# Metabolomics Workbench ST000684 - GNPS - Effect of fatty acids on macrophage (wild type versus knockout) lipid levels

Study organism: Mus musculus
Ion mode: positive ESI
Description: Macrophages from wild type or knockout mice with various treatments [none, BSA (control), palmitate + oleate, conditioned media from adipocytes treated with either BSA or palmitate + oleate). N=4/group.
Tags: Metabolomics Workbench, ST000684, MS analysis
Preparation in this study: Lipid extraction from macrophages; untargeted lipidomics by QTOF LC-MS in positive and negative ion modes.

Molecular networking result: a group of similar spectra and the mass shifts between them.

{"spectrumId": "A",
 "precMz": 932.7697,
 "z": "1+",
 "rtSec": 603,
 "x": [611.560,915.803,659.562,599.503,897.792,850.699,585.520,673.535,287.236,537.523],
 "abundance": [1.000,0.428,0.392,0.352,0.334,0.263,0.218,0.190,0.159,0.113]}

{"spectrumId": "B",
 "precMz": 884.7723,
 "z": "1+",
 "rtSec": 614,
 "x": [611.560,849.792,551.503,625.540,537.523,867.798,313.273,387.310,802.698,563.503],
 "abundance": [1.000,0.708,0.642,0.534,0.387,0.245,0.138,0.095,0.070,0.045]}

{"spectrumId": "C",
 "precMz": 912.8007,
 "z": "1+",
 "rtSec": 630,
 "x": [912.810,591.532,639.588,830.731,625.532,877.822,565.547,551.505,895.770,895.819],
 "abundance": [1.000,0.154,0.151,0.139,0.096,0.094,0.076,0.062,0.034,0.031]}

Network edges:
A vs B: delta m/z 47.997, +C4
C vs B: delta m/z 28.028, +C2H4

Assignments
A: Best ion formula, uncertain: C60H102NO6+.
B: Peaks explained: 611.560 C38H75O5+, 551.503 C35H67O4+. Best ion formula, uncertain: C56H102NO6+.
C: Lipid: TG 55:5 (C58H102O6, [M+NH4]+).
